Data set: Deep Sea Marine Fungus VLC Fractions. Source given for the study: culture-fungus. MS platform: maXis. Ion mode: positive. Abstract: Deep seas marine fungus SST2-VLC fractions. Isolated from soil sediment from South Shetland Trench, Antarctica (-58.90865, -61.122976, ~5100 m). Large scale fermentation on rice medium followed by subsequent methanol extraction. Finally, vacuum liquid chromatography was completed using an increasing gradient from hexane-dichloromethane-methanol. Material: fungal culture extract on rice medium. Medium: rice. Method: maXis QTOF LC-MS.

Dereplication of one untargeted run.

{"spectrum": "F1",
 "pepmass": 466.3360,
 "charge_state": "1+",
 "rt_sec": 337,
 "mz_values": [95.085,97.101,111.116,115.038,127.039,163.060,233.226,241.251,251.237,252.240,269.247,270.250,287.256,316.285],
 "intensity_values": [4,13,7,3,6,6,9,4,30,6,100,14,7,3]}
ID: C23H48NO8+; most likely C23H44O8 as [M+NH4]+. No structure assigned. (p = 0.97)

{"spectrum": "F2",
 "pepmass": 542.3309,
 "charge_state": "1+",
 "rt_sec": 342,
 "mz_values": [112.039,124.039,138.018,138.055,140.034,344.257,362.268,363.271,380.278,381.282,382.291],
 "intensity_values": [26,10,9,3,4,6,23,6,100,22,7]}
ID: C28H48NO9+; most likely C28H47NO9 as [M+H]+. No structure assigned. (p = 0.91)

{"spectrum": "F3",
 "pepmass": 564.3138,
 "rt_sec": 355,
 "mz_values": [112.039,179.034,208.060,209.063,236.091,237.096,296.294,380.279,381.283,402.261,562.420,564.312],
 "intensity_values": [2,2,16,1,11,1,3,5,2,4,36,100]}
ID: Unassigned.

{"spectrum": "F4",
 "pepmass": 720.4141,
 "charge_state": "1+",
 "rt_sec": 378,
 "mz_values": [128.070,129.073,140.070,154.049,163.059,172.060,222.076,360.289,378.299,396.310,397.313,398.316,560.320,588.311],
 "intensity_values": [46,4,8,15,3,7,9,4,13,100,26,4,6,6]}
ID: C35H62NO14+; most likely C35H61NO14 as [M+H]+. No structure assigned. (p = 0.96)

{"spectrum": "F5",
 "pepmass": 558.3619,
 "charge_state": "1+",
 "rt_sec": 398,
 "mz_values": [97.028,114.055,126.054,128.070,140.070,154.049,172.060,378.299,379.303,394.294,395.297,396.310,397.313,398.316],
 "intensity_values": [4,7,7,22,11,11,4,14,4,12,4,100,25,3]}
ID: C29H52NO9+; most likely C29H51NO9 as [M+H]+. No structure assigned. Class: Fatty Acyls. (p = 0.99).
Ranked candidates for C29H51NO9 [M+H]+: Epicoccamide, CC(CCCCCCCCCCCCCCOC1OC(CO)C(O)C(O)C1O)C(O)=C1C(=O)C(C)N(C)C1=O: 0.30 | other: 0.70

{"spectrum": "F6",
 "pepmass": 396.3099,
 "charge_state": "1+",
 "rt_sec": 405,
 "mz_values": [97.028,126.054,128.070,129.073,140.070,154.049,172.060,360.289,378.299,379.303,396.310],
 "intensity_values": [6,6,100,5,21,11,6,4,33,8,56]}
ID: The ion is C23H42NO4+. (p = 1.00)

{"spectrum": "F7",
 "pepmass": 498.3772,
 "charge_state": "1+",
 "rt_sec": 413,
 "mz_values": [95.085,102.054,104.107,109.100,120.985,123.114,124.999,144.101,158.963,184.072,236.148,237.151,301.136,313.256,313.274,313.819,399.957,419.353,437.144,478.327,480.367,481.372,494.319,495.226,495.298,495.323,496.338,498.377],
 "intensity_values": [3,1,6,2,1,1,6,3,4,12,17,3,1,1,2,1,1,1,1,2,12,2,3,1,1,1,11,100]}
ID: LDGTS 18:2, C28H51NO6, [M+H]+; lyso-DGTS or lyso-DGTA betaine lipid by its class-specific fragments. The chain is known only by its carbons and double bonds.

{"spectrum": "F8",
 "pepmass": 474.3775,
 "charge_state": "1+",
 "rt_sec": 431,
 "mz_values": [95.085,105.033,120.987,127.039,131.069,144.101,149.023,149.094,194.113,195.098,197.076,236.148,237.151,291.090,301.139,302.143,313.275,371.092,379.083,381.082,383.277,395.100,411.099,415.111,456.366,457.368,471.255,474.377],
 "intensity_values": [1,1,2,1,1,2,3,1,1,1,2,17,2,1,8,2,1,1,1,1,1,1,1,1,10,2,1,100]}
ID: Level 3: LDGTS 16:0 | C26H51NO6 | [M+H]+.

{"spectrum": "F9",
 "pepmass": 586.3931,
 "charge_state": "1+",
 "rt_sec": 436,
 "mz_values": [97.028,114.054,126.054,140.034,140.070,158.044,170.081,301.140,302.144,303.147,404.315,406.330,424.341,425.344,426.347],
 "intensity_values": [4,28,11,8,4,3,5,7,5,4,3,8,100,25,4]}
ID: C31H56NO9+; most likely C31H55NO9 as [M+H]+. No structure assigned. (p = 0.98).
Ranked candidates for C31H55NO9 [M+H]+: epicoccamide D, CC(CCCCCCCCCCCCCCCCOC1OC(CO)C(O)C(O)C1O)C(O)=C1C(=O)C(C)N(C)C1=O: 0.10 | other: 0.90

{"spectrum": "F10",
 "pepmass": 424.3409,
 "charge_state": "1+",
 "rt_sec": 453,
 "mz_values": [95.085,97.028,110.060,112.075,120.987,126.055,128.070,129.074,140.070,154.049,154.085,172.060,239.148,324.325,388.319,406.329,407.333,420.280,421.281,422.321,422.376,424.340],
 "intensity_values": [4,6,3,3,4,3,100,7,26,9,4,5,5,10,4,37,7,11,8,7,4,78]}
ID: The ion is C25H46NO4+. (p = 1.00)

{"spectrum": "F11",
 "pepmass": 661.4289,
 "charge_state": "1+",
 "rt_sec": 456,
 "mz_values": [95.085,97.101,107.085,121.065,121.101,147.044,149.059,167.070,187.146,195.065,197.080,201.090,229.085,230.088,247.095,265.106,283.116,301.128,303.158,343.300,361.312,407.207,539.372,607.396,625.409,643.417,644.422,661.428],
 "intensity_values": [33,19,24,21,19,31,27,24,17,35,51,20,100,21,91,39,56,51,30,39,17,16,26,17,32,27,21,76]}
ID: C38H61O9+; most likely C38H60O9 as [M+H]+. No structure assigned. (p = 0.97)
